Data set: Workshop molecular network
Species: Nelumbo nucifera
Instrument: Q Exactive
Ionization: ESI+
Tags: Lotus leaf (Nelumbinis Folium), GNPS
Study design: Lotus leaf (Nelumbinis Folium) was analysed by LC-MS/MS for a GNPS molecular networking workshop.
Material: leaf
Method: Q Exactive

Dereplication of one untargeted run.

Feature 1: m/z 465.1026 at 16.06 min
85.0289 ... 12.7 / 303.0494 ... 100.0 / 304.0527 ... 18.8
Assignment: Level 2: Hyperoside | C21H20O12 | [M+H]+ | O=c1c(OC2OC(CO)C(O)C(O)C2O)c(-c2ccc(O)c(O)c2)oc2cc(O)cc(O)c12 Could also be Isoquercitroside (O=c1c(OC2OC(C(O)CO)C(O)C2O)c(-c2ccc(O)c(O)c2)oc2cc(O)cc(O)c12).
Peaks: 85.0289: C4H5O2+; 303.0494: C15H11O7+ loss of C6H10O5

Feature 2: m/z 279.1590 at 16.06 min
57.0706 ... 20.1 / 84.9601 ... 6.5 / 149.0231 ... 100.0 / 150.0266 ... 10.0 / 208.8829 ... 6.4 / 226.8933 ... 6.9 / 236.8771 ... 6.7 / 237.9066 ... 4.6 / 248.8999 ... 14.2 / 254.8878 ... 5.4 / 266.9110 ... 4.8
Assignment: Composition C16H23O4+; not identified further. Class: Benzene and substituted derivatives.
Peaks: 57.0706: C4H9+; 149.0231: C8H5O3+ loss of C8H18O
Candidates for C16H22O4 [M+H]+, with the chance of each: Octyl hydrogen phthalate, CCCCCCCCOC(=O)c1ccccc1C(=O)O: 0.19; Diisobutyl phthalate, CC(C)COC(=O)c1ccccc1C(=O)OCC(C)C: 0.08; MEHP, CCCCC(CC)COC(=O)c1ccccc1C(=O)O: 0.06; Dibutyl phthalate, CCCCOC(=O)c1ccccc1C(=O)OCCCC: 0.05; other: 0.62

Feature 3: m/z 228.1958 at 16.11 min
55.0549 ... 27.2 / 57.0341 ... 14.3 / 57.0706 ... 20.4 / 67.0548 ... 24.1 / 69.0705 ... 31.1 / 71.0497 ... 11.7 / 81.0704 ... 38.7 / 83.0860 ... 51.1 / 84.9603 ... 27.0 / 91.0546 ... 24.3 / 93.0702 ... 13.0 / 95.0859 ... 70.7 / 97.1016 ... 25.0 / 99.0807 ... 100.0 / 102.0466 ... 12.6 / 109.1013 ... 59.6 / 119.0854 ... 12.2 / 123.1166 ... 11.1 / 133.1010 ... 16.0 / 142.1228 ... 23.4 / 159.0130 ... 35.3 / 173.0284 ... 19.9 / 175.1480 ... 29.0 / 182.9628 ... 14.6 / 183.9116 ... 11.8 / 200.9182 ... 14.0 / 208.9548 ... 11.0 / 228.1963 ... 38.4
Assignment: Composition C13H26NO2+; not identified further.
Peaks: 55.0549: C4H7+ loss of C9H19NO2; 57.0341: C3H5O+ loss of C10H21NO; 57.0706: C4H9+ loss of C9H17NO2; 67.0548: C5H7+ loss of C8H19NO2; 69.0705: C5H9+ loss of C8H17NO2; 71.0497: C4H7O+ loss of C9H19NO; 81.0704: C6H9+ loss of C7H17NO2; 83.0860: C6H11+ loss of C7H15NO2; 91.0546: C7H7+ loss of C6H19NO2; 93.0702: C7H9+ loss of C6H17NO2; 95.0859: C7H11+ loss of C6H15NO2; 97.1016: C7H13+ loss of C6H13NO2; 99.0807: C6H11O+ loss of C7H15NO; 109.1013: C8H13+ loss of C5H13NO2; 119.0854: C9H11+ loss of C4H15NO2; 123.1166: C9H15+ loss of C4H11NO2; 133.1010: C10H13+ loss of C3H13NO2; 175.1480: C13H19+ loss of 2 H2O + NH3; 228.1963: precursor

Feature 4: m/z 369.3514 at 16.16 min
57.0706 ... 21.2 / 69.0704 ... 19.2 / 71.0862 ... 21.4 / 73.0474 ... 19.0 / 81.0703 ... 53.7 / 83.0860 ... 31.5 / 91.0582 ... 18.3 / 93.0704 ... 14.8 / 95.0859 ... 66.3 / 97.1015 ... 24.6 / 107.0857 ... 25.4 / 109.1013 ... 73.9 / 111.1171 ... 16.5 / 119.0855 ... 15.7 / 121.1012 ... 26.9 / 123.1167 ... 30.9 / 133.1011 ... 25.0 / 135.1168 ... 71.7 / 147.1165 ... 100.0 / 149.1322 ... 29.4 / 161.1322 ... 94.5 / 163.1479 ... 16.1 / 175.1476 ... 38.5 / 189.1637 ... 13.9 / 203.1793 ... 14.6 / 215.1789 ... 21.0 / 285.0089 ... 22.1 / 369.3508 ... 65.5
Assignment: Composition C27H45+; not identified further. Class: Steroids and steroid derivatives.
Peaks: 57.0706: C4H9+; 69.0704: C5H9+; 71.0862: C5H11+; 81.0703: C6H9+; 83.0860: C6H11+; 93.0704: C7H9+; 95.0859: C7H11+; 97.1015: C7H13+; 107.0857: C8H11+; 109.1013: C8H13+; 111.1171: C8H15+; 119.0855: C9H11+; 121.1012: C9H13+; 123.1167: C9H15+; 133.1011: C10H13+; 135.1168: C10H15+; 147.1165: C11H15+; 149.1322: C11H17+; 161.1322: C12H17+; 163.1479: C12H19+; 175.1476: C13H19+ loss of C14H26; 189.1637: C14H21+ loss of C13H24; 203.1793: C15H23+ loss of C12H22; 215.1789: C16H23+ loss of C11H22; 369.3508: precursor

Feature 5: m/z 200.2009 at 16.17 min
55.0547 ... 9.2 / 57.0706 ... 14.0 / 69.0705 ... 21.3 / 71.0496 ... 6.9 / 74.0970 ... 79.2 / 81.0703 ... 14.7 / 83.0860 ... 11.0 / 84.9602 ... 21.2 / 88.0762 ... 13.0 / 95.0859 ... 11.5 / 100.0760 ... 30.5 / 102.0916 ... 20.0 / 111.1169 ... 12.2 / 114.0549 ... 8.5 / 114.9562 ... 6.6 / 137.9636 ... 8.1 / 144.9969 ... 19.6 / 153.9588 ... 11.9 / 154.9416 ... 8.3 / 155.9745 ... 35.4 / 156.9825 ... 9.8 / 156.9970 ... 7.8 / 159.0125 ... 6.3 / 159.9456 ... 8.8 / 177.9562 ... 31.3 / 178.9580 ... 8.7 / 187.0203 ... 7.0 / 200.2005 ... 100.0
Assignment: Composition C12H26NO+; not identified further.
Peaks: 55.0547: C4H7+ loss of C8H19NO; 57.0706: C4H9+ loss of C8H17NO; 69.0705: C5H9+ loss of C7H17NO; 71.0496: C4H7O+ loss of C8H19N; 81.0703: C6H9+ loss of C6H17NO; 83.0860: C6H11+ loss of C6H15NO; 95.0859: C7H11+ loss of C5H15NO; 111.1169: C8H15+ loss of C4H11NO; 200.2005: precursor

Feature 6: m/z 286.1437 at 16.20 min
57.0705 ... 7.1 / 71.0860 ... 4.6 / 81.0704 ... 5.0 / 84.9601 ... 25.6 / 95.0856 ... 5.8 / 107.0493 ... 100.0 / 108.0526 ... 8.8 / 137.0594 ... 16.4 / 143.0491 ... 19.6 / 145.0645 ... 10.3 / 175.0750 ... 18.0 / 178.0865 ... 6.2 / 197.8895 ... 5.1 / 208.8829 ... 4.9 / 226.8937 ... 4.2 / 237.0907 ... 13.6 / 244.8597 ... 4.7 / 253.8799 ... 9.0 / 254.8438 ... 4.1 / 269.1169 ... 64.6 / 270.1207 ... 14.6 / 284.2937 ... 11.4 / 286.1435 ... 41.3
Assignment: Formula C17H19NO3, ion [M+H]+. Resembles Coclaurine (COc1cc2c(cc1O)C(Cc1ccc(O)cc1)NCC2) but not peak for peak; possibly an isomer. Class: Organoheterocyclic compounds / Isoquinolines and derivatives.
Peaks: 107.0493: C7H7O+ loss of C10H13NO2; 137.0594: C8H9O2+ loss of C9H11NO; 143.0491: C10H7O+ loss of C7H13NO2; 145.0645: C10H9O+ loss of C7H11NO2; 175.0750: C11H11O2+ loss of C6H9NO; 178.0865: C10H12NO2+ loss of C7H8O; 237.0907: C16H13O2+ loss of CH7NO; 269.1169: C17H17O3+ loss of NH3; 286.1435: precursor

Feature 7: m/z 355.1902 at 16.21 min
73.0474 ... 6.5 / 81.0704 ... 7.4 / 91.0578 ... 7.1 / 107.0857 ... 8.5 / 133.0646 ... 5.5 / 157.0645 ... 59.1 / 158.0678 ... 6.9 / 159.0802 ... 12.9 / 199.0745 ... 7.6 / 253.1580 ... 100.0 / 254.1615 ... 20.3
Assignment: Ion C22H27O4+, likely [M+H]+ of C22H26O4; structure open. Class: Steroids and steroid derivatives.
Peaks: 81.0704: C6H9+; 107.0857: C8H11+; 133.0646: C9H9O+; 157.0645: C11H9O+ loss of C11H18O3; 159.0802: C11H11O+ loss of C11H16O3; 253.1580: C18H21O+ loss of C4H6O3
Candidates for C22H26O4 [M+H]+, with the chance of each: CC(=O)Oc1ccc2c(c1)CCC1C2=CCC2(C)C(OC(C)=O)CCC12: 0.37; other: 0.63

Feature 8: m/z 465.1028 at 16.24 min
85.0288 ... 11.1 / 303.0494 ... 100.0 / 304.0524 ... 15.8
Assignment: [M+H]+, C21H20O12, O=c1c(OC2OC(CO)C(O)C(O)C2O)c(-c2ccc(O)c(O)c2)oc2cc(O)cc(O)c12, Hyperoside [level 2] Ambiguous: Isoquercitroside (O=c1c(OC2OC(C(O)CO)C(O)C2O)c(-c2ccc(O)c(O)c2)oc2cc(O)cc(O)c12) fits too. Belongs to Phenylpropanoids and polyketides > Flavonoids.
Peaks: 85.0288: C4H5O2+; 303.0494: C15H11O7+ loss of C6H10O5

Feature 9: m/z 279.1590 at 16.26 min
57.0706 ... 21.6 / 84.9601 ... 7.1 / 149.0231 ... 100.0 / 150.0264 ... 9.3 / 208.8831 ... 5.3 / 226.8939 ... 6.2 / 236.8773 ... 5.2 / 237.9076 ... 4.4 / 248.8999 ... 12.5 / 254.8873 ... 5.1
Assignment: Composition C16H23O4+; not identified further. Class: Benzene and substituted derivatives.
Peaks: 57.0706: C4H9+; 149.0231: C8H5O3+ loss of C8H18O
Candidates for C16H22O4 [M+H]+, with the chance of each: Octyl hydrogen phthalate, CCCCCCCCOC(=O)c1ccccc1C(=O)O: 0.10; Diisobutyl phthalate, CC(C)COC(=O)c1ccccc1C(=O)OCC(C)C: 0.09; Dibutyl phthalate, CCCCOC(=O)c1ccccc1C(=O)OCCCC: 0.06; other: 0.75

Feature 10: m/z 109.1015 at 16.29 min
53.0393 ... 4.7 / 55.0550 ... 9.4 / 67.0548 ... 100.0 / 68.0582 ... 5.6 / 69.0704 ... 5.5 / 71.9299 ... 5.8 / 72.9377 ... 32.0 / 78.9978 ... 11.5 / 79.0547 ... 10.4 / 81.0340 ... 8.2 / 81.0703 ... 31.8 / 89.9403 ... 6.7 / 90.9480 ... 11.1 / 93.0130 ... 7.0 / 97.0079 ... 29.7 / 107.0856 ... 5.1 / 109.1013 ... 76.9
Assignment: Composition C8H13+; not identified further.
Peaks: 53.0393: C4H5+ loss of C4H8; 55.0550: C4H7+ loss of C4H6; 67.0548: C5H7+ loss of C3H6; 69.0704: C5H9+ loss of C3H4; 79.0547: C6H7+ loss of C2H6; 81.0703: C6H9+ loss of C2H4; 109.1013: precursor

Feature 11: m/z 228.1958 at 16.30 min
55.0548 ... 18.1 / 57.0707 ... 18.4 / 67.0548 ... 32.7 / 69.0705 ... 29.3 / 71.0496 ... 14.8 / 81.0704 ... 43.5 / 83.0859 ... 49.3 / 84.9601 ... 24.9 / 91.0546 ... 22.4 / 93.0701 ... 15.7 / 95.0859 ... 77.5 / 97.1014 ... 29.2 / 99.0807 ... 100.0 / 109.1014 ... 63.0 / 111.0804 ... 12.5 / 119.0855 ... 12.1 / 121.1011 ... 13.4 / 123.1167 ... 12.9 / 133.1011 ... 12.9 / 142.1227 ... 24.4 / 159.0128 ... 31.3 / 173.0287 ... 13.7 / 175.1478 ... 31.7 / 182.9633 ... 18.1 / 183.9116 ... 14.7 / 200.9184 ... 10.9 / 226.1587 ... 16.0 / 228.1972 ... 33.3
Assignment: Composition C13H26NO2+; not identified further.
Peaks: 55.0548: C4H7+ loss of C9H19NO2; 57.0707: C4H9+ loss of C9H17NO2; 67.0548: C5H7+ loss of C8H19NO2; 69.0705: C5H9+ loss of C8H17NO2; 71.0496: C4H7O+ loss of C9H19NO; 81.0704: C6H9+ loss of C7H17NO2; 83.0859: C6H11+ loss of C7H15NO2; 91.0546: C7H7+ loss of C6H19NO2; 93.0701: C7H9+ loss of C6H17NO2; 95.0859: C7H11+ loss of C6H15NO2; 97.1014: C7H13+ loss of C6H13NO2; 99.0807: C6H11O+ loss of C7H15NO; 109.1014: C8H13+ loss of C5H13NO2; 111.0804: C7H11O+ loss of C6H15NO; 119.0855: C9H11+ loss of C4H15NO2; 121.1011: C9H13+ loss of C4H13NO2; 123.1167: C9H15+ loss of C4H11NO2; 133.1011: C10H13+ loss of C3H13NO2; 175.1478: C13H19+ loss of 2 H2O + NH3; 228.1972: precursor

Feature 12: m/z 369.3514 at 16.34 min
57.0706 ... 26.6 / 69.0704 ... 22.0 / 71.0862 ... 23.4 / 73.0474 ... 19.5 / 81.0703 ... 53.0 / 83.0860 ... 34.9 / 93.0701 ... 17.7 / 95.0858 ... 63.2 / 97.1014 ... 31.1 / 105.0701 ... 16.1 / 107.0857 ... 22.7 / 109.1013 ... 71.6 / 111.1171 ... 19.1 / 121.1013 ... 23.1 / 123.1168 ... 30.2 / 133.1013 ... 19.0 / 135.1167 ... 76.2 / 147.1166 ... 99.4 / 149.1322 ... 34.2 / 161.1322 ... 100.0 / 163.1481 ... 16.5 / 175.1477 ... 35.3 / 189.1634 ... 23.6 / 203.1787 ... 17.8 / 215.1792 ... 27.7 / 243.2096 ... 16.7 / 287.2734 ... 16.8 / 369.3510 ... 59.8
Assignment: Composition C27H45+; not identified further. Class: Steroids and steroid derivatives.
Peaks: 57.0706: C4H9+; 69.0704: C5H9+; 71.0862: C5H11+; 81.0703: C6H9+; 83.0860: C6H11+; 93.0701: C7H9+; 95.0858: C7H11+; 97.1014: C7H13+; 105.0701: C8H9+; 107.0857: C8H11+; 109.1013: C8H13+; 111.1171: C8H15+; 121.1013: C9H13+; 123.1168: C9H15+; 133.1013: C10H13+; 135.1167: C10H15+; 147.1166: C11H15+; 149.1322: C11H17+; 161.1322: C12H17+; 163.1481: C12H19+; 175.1477: C13H19+ loss of C14H26; 189.1634: C14H21+ loss of C13H24; 203.1787: C15H23+ loss of C12H22; 215.1792: C16H23+ loss of C11H22; 287.2734: C21H35+ loss of C6H10; 369.3510: precursor

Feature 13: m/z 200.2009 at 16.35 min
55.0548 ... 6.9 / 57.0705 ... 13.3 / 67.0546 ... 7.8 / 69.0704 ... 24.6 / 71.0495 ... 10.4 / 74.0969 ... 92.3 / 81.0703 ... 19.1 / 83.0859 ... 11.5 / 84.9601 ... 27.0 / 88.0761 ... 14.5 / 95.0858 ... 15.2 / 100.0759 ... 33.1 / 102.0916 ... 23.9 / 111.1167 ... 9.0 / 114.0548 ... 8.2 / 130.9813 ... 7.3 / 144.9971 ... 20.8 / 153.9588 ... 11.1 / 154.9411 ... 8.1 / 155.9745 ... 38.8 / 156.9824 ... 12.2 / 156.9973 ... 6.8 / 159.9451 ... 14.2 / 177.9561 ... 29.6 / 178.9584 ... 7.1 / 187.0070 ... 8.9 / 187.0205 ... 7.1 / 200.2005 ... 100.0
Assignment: Composition C12H26NO+; not identified further.
Peaks: 55.0548: C4H7+ loss of C8H19NO; 57.0705: C4H9+ loss of C8H17NO; 67.0546: C5H7+ loss of C7H19NO; 69.0704: C5H9+ loss of C7H17NO; 71.0495: C4H7O+ loss of C8H19N; 81.0703: C6H9+ loss of C6H17NO; 83.0859: C6H11+ loss of C6H15NO; 95.0858: C7H11+ loss of C5H15NO; 111.1167: C8H15+ loss of C4H11NO; 200.2005: precursor

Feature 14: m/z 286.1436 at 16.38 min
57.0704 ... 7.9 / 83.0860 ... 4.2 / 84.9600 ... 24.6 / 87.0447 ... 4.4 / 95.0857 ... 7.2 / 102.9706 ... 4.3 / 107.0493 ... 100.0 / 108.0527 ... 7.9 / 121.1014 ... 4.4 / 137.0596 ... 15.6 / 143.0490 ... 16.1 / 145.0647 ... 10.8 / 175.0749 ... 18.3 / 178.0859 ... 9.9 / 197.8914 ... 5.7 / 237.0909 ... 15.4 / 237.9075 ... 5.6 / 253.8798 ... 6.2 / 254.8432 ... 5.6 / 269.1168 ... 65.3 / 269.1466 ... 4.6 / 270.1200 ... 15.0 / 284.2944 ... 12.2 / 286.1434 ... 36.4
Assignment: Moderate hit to Coclaurine, COc1cc2c(cc1O)C(Cc1ccc(O)cc1)NCC2; C17H19NO3 as [M+H]+. The formula is firmer than the structure. (Isoquinolines and derivatives).
Peaks: 107.0493: C7H7O+ loss of C10H13NO2; 137.0596: C8H9O2+ loss of C9H11NO; 143.0490: C10H7O+ loss of C7H13NO2; 145.0647: C10H9O+ loss of C7H11NO2; 175.0749: C11H11O2+ loss of C6H9NO; 178.0859: C10H12NO2+ loss of C7H8O; 237.0909: C16H13O2+ loss of CH7NO; 269.1168: C17H17O3+ loss of NH3; 286.1434: precursor

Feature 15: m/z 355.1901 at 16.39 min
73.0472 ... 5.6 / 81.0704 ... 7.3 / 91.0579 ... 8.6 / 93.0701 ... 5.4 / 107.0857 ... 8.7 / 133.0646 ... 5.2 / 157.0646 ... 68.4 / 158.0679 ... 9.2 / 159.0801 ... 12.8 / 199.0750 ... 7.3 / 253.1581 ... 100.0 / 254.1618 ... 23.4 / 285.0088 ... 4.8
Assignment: Ion C22H27O4+, likely [M+H]+ of C22H26O4; structure open. Class: Steroids and steroid derivatives.
Peaks: 81.0704: C6H9+; 93.0701: C7H9+; 107.0857: C8H11+; 133.0646: C9H9O+; 157.0646: C11H9O+ loss of C11H18O3; 159.0801: C11H11O+ loss of C11H16O3; 199.0750: C13H11O2+ loss of C9H16O2; 253.1581: C18H21O+ loss of C4H6O3
Candidates for C22H26O4 [M+H]+, with the chance of each: CC(=O)Oc1ccc2c(c1)CCC1C2=CCC2(C)C(OC(C)=O)CCC12: 0.37; other: 0.63

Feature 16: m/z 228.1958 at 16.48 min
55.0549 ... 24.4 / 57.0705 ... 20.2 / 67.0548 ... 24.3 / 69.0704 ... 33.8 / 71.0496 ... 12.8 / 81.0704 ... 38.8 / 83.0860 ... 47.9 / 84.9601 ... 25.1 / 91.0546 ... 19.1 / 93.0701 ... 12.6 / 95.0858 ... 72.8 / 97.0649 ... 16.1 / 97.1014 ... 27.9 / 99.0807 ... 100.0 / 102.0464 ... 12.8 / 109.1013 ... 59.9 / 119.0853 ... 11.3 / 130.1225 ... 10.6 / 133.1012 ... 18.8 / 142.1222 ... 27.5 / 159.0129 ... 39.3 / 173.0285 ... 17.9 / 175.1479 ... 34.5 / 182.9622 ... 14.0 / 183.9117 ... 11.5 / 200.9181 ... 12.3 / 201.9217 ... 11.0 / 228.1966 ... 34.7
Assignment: Composition C13H26NO2+; not identified further.
Peaks: 55.0549: C4H7+ loss of C9H19NO2; 57.0705: C4H9+ loss of C9H17NO2; 67.0548: C5H7+ loss of C8H19NO2; 69.0704: C5H9+ loss of C8H17NO2; 71.0496: C4H7O+ loss of C9H19NO; 81.0704: C6H9+ loss of C7H17NO2; 83.0860: C6H11+ loss of C7H15NO2; 91.0546: C7H7+ loss of C6H19NO2; 93.0701: C7H9+ loss of C6H17NO2; 95.0858: C7H11+ loss of C6H15NO2; 97.0649: C6H9O+ loss of C7H17NO; 97.1014: C7H13+ loss of C6H13NO2; 99.0807: C6H11O+ loss of C7H15NO; 109.1013: C8H13+ loss of C5H13NO2; 119.0853: C9H11+ loss of C4H15NO2; 133.1012: C10H13+ loss of C3H13NO2; 175.1479: C13H19+ loss of 2 H2O + NH3; 228.1966: precursor

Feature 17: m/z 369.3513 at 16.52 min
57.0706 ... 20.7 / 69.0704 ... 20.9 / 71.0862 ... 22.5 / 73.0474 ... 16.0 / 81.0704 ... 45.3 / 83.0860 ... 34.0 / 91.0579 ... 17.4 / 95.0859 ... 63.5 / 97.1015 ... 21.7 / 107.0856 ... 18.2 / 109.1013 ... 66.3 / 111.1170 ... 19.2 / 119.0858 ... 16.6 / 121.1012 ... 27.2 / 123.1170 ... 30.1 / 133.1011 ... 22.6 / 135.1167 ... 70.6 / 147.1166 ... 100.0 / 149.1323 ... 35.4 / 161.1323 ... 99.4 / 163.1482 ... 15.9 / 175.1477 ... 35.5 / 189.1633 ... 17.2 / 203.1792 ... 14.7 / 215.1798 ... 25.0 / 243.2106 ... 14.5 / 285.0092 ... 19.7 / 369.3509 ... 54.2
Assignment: Composition C27H45+; not identified further. Class: Steroids and steroid derivatives.
Peaks: 57.0706: C4H9+; 69.0704: C5H9+; 71.0862: C5H11+; 81.0704: C6H9+; 83.0860: C6H11+; 95.0859: C7H11+; 97.1015: C7H13+; 107.0856: C8H11+; 109.1013: C8H13+; 111.1170: C8H15+; 119.0858: C9H11+; 121.1012: C9H13+; 123.1170: C9H15+; 133.1011: C10H13+; 135.1167: C10H15+; 147.1166: C11H15+; 149.1323: C11H17+; 161.1323: C12H17+; 163.1482: C12H19+; 175.1477: C13H19+ loss of C14H26; 189.1633: C14H21+ loss of C13H24; 203.1792: C15H23+ loss of C12H22; 215.1798: C16H23+ loss of C11H22; 243.2106: C18H27+ loss of C9H18; 369.3509: precursor

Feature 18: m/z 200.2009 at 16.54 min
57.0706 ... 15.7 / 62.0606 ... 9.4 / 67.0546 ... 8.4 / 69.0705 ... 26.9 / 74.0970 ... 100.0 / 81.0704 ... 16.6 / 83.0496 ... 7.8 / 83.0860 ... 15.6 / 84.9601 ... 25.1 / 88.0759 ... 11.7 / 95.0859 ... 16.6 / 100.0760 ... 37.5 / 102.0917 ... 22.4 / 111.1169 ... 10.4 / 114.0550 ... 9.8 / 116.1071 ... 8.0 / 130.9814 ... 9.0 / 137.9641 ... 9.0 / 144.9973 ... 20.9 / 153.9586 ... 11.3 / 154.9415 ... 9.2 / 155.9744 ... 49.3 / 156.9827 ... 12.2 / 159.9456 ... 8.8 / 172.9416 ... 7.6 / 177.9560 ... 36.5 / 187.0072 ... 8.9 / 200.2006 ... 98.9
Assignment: Composition C12H26NO+; not identified further.
Peaks: 57.0706: C4H9+ loss of C8H17NO; 67.0546: C5H7+ loss of C7H19NO; 69.0705: C5H9+ loss of C7H17NO; 81.0704: C6H9+ loss of C6H17NO; 83.0496: C5H7O+ loss of C7H19N; 83.0860: C6H11+ loss of C6H15NO; 95.0859: C7H11+ loss of C5H15NO; 111.1169: C8H15+ loss of C4H11NO; 200.2006: precursor

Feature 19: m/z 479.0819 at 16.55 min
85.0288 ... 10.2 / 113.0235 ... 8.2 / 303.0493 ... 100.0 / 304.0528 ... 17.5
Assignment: Quercetin-3-O-glucuronide, O=C(O)C1OC(Oc2c(-c3ccc(O)c(O)c3)oc3cc(O)cc(O)c3c2=O)C(O)C(O)C1O or a close isomer (C21H18O13, [M+H]+). Class: Flavonoids.
Peaks: 85.0288: C4H5O2+; 113.0235: C5H5O3+; 303.0493: C15H11O7+ loss of C6H8O6
Candidates for C21H18O13 [M+H]+, with the chance of each: Quercetin-3-O-glucuronide, O=C(O)C1OC(Oc2c(-c3ccc(O)c(O)c3)oc3cc(O)cc(O)c3c2=O)C(O)C(O)C1O: 0.43; other: 0.57

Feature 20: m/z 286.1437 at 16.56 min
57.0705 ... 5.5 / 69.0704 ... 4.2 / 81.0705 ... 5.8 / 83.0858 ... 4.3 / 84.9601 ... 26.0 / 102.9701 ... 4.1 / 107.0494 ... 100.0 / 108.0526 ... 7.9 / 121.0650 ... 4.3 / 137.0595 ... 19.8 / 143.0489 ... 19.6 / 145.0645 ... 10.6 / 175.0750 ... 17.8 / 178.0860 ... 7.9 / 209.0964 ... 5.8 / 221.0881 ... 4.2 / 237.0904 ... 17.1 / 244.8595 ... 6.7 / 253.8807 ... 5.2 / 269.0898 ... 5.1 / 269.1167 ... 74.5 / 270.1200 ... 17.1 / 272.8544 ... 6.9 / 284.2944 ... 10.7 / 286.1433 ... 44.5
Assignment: [M+H]+ of C17H19NO3. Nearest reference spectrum Coclaurine, COc1cc2c(cc1O)C(Cc1ccc(O)cc1)NCC2; the fit is partial, so an isomer is as likely.
Peaks: 107.0494: C7H7O+ loss of C10H13NO2; 121.0650: C8H9O+ loss of C9H11NO2; 137.0595: C8H9O2+ loss of C9H11NO; 143.0489: C10H7O+ loss of C7H13NO2; 145.0645: C10H9O+ loss of C7H11NO2; 175.0750: C11H11O2+ loss of C6H9NO; 178.0860: C10H12NO2+ loss of C7H8O; 209.0964: C15H13O+ loss of C2H7NO2; 237.0904: C16H13O2+ loss of CH7NO; 269.1167: C17H17O3+ loss of NH3; 286.1433: precursor

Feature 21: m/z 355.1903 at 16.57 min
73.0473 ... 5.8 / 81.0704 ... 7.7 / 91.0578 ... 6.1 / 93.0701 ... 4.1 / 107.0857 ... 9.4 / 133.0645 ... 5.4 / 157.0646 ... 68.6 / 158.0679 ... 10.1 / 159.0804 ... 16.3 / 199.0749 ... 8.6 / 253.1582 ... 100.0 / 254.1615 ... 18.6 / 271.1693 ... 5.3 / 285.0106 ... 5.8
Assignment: Ion C22H27O4+, likely [M+H]+ of C22H26O4; structure open. Class: Steroids and steroid derivatives.
Peaks: 81.0704: C6H9+; 93.0701: C7H9+; 107.0857: C8H11+; 133.0645: C9H9O+; 157.0646: C11H9O+ loss of C11H18O3; 159.0804: C11H11O+ loss of C11H16O3; 199.0749: C13H11O2+ loss of C9H16O2; 253.1582: C18H21O+ loss of C4H6O3; 271.1693: C18H23O2+ loss of C4H4O2
Candidates for C22H26O4 [M+H]+, with the chance of each: CC(=O)Oc1ccc2c(c1)CCC1C2=CCC2(C)C(OC(C)=O)CCC12: 0.37; other: 0.63

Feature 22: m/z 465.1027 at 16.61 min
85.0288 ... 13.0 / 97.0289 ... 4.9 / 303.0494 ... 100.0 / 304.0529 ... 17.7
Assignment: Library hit: Hyperoside; C21H20O12; [M+H]+; O=c1c(OC2OC(CO)C(O)C(O)C2O)c(-c2ccc(O)c(O)c2)oc2cc(O)cc(O)c12. The spectrum does not separate it from Isoquercitroside (O=c1c(OC2OC(C(O)CO)C(O)C2O)c(-c2ccc(O)c(O)c2)oc2cc(O)cc(O)c12). Compound class: Phenylpropanoids and polyketides / Flavonoids.
Peaks: 85.0288: C4H5O2+; 97.0289: C5H5O2+; 303.0494: C15H11O7+ loss of C6H10O5
